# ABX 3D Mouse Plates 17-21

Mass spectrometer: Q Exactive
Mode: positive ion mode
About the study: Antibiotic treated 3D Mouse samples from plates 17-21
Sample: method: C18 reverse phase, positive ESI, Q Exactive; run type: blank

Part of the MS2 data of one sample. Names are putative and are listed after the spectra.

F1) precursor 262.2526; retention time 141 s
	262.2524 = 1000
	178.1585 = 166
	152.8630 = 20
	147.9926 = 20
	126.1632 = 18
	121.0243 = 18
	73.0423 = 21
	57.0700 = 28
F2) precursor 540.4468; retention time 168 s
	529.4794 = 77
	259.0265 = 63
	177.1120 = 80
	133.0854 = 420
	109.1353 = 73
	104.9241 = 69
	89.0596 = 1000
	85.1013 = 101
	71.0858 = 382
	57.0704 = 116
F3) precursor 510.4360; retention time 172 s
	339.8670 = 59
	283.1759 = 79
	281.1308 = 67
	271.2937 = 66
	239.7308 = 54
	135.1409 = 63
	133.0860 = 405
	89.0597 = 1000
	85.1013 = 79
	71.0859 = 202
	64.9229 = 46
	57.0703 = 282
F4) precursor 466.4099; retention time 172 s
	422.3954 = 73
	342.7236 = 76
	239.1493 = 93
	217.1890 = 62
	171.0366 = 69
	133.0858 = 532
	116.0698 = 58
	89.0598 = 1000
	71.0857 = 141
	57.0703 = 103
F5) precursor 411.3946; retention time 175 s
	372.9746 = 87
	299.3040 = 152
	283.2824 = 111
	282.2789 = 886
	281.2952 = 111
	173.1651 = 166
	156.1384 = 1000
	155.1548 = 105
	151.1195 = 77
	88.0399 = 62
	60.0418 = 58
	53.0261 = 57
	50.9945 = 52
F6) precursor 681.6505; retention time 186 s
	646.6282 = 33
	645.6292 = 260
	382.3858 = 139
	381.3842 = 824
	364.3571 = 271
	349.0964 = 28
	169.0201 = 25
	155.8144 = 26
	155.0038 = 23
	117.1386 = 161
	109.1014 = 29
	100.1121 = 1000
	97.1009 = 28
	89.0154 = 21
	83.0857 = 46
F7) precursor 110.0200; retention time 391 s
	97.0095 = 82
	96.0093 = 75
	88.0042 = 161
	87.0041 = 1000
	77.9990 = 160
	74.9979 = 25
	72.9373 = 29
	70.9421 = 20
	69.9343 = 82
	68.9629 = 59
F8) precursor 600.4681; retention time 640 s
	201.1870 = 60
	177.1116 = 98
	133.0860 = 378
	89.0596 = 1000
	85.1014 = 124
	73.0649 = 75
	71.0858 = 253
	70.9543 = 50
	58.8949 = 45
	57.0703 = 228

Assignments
F1 (262.2526): Ion formula C18H32N+; adduct and structure open.
Peak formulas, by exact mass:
- m/z 57.0700 C4H9+
- m/z 178.1585 C12H20N+ (C6H12 lost)
- m/z 262.2524 precursor
F2 (540.4468): Ion C28H62NO8+, likely [M+NH4]+ of C28H58O8; structure open. Class: Organooxygen compounds.
Peak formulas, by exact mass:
- m/z 57.0704 C4H9+
- m/z 71.0858 C5H11+
- m/z 85.1013 C6H13+
Chance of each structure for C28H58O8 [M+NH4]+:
- CCCCCCCCCCCCCCOCCOCCOCCOCCOCCOCCOCCO (54%)
- other (46%)
F3 (510.4360): Ion C27H60NO7+, likely [M+NH4]+ of C27H56O7; structure open. Class: Organooxygen compounds. (p = 0.97).
Peak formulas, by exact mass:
- m/z 57.0703 C4H9+
- m/z 71.0859 C5H11+
- m/z 85.1013 C6H13+
- m/z 283.1759 C12H27O7+
Chance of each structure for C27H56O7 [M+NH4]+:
- CCCCCCCCCCCCCCCOCCOCCOCCOCCOCCOCCO (57%)
- other (43%)
F4 (466.4099): Ion C25H56NO6+, likely [M+NH4]+ of C25H52O6; structure open. Class: Organooxygen compounds.
Peak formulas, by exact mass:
- m/z 57.0703 C4H9+
- m/z 71.0857 C5H11+
- m/z 239.1493 C10H23O6+
Chance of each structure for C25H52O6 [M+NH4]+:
- CCCCCCCCCCCCCCCOCCOCCOCCOCCOCCO (30%)
- other (70%)
F5 (411.3946): Ion C25H51N2O2+, likely [M+H]+ of C25H50N2O2; structure open. (p = 0.98).
Peak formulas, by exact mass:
- m/z 88.0399 C3H6NO2+
- m/z 155.1548 C9H19N2+
- m/z 156.1384 C9H18NO+
- m/z 173.1651 C9H21N2O+
- m/z 281.2952 C18H37N2+
- m/z 282.2789 C18H36NO+
Chance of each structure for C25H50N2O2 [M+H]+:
- CCCCCCCCCCCCCCCC(=O)NCCNC(=O)CCCCCC (in silico) (13%)
- other (87%)
F6 (681.6505): Ion C42H85N2O4+, likely [M+H]+ of C42H84N2O4; structure open. (p = 0.97).
Peak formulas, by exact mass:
- m/z 83.0857 C6H11+
- m/z 100.1121 C6H14N+
- m/z 117.1386 C6H17N2+
- m/z 364.3571 C24H46NO+
- m/z 381.3842 C24H49N2O+
- m/z 645.6292 C42H81N2O2+ (2 H2O lost)
Chance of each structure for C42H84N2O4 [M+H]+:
- CCCCCCC(O)CCCCCCCCCCC(=O)NCCCCCCNC(=O)CCCCCCCCCCC(O)CCCCCC (30%)
- other (70%)
F7 (110.0200): Unassigned.
F8 (600.4681): Polidocanol, C30H62O10, [M+NH4]+, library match (level 2). SMILES CCCCCCCCCCCCOCCOCCOCCOCCOCCOCCOCCOCCOCCO Branching and double-bond position are not determined by this spectrum. Compound class: Organooxygen compounds.
Peak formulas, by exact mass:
- m/z 57.0703 C4H9+
- m/z 71.0858 C5H11+
- m/z 73.0649 C4H9O+
- m/z 85.1014 C6H13+
- m/z 89.0596 C4H9O2+
- m/z 133.0860 C6H13O3+
- m/z 177.1116 C8H17O4+
